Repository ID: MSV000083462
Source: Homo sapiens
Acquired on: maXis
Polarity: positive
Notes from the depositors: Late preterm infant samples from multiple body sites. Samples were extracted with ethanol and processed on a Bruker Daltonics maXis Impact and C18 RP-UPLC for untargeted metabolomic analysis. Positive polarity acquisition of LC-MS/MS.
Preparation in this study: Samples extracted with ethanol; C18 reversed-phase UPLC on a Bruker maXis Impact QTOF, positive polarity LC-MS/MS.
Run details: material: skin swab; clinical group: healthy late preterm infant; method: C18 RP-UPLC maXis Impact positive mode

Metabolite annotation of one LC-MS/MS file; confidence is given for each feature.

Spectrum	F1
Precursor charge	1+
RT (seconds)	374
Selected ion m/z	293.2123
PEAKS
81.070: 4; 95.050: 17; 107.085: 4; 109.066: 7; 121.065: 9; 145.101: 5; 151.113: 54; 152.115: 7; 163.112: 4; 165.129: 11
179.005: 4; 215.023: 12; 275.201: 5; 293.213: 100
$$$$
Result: Composition C18H29O3+; not identified further.
Fragment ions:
- 293.213 = C18H29O3+ (precursor)
- 275.201 = C18H27O2+ (H2O lost)
- 163.112 = C11H15O+
- 151.113 = C10H15O+
- 145.101 = C11H13+
- 121.065 = C8H9O+
- 109.066 = C7H9O+
- 107.085 = C8H11+
- 95.050 = C6H7O+
- 81.070 = C6H9+

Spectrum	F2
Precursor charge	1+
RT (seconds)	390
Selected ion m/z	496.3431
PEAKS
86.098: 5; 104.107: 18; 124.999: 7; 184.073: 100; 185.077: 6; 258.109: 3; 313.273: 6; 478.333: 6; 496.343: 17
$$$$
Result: Lipid: LPC 16:0 (C24H50NO7P, [M+H]+).
Fragment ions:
- 496.343 = C24H51NO7P+ (precursor)
- 478.333 = C24H49NO6P+ (H2O lost)
- 313.273 = C19H37O3+
- 124.999 = C2H6O4P+
- 104.107 = C5H14NO+
- 86.098 = C5H12N+

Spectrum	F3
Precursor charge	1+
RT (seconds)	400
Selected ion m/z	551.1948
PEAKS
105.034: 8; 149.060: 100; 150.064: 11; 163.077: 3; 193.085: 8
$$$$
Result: Composition C30H31O10+; not identified further.
Fragment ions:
- 193.085 = C11H13O3+
- 149.060 = C9H9O2+
- 105.034 = C7H5O+

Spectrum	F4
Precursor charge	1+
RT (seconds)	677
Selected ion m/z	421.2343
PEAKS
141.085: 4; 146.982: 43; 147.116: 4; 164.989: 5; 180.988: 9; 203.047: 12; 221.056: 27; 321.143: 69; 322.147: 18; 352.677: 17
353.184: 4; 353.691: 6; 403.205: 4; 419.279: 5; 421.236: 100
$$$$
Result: Ion C18H39NaO7P+, likely [M+Na]+ of C18H39O7P; structure open.
Fragment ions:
- 421.236 = C18H39NaO7P+ (precursor)
- 321.143 = C12H27NaO6P+
- 147.116 = C11H15+
- 146.982 = C2H5NaO4P+

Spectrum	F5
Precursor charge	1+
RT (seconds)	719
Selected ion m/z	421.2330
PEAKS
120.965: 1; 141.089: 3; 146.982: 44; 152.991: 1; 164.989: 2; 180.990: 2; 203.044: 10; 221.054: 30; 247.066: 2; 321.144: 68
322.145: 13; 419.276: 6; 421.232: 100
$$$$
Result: Ion C18H39NaO7P+, likely [M+Na]+ of C18H39O7P; structure open.
Fragment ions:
- 421.232 = C18H39NaO7P+ (precursor)
- 321.144 = C12H27NaO6P+
- 221.054 = C6H15NaO5P+
- 203.044 = C6H13NaO4P+
- 146.982 = C2H5NaO4P+
- 141.089 = C6H14NaO2+

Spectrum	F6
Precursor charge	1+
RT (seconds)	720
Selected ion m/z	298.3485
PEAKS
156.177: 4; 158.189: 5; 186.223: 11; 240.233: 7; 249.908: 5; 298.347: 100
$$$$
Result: Composition C20H44N+; not identified further.
Fragment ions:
- 298.347 = C20H44N+ (precursor)
- 186.223 = C12H28N+
- 158.189 = C10H24N+

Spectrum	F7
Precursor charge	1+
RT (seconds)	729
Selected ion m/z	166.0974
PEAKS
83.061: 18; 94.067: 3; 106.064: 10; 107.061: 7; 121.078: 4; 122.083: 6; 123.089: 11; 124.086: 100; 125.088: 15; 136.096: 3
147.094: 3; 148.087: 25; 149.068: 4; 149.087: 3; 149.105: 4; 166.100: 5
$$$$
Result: Ion C8H12N3O+, likely [M+H]+ of C8H11N3O; structure open.
Possible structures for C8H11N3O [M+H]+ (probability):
- 0.05 N-(4,6-dimethylpyrimidin-2-yl)acetamide, CC(=O)Nc1nc(C)cc(C)n1
- 0.05 N-(2,5-dimethylpyrimidin-4-yl)acetamide, CC(=O)Nc1nc(C)ncc1C (in silico)
- 0.90 something else
Fragment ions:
- 148.087 = C8H10N3+ (H2O lost)
- 124.086 = C6H10N3+ (C2H2O lost)
- 121.078 = C7H9N2+ (CH3NO lost)
- 107.061 = C6H7N2+ (C2H5NO lost)
- 106.064 = C7H8N+ (CH4N2O lost)
- 83.061 = C4H7N2+ (C4H5NO lost)

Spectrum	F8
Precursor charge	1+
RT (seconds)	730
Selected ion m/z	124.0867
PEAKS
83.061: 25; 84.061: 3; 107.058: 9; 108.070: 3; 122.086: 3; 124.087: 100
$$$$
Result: Composition C6H10N3+; not identified further.
Fragment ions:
- 107.058 = C6H7N2+ (NH3 lost)
- 83.061 = C4H7N2+ (C2H3N lost)

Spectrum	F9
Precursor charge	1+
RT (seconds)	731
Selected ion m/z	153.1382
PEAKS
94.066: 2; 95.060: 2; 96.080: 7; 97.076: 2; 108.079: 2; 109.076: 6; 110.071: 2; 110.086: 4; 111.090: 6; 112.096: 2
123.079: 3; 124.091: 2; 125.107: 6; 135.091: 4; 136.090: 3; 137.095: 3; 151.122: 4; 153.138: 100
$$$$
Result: Composition C9H17N2+; not identified further. Likely class: Azepanes.
Fragment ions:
- 153.138 = C9H17N2+ (precursor)
- 125.107 = C7H13N2+ (C2H4 lost)
- 111.090 = C6H11N2+ (C3H6 lost)
- 109.076 = C6H9N2+ (C3H8 lost)
- 97.076 = C5H9N2+ (C4H8 lost)
- 96.080 = C6H10N+ (C3H7N lost)
- 95.060 = C5H7N2+ (C4H10 lost)
- 94.066 = C6H8N+ (C3H9N lost)
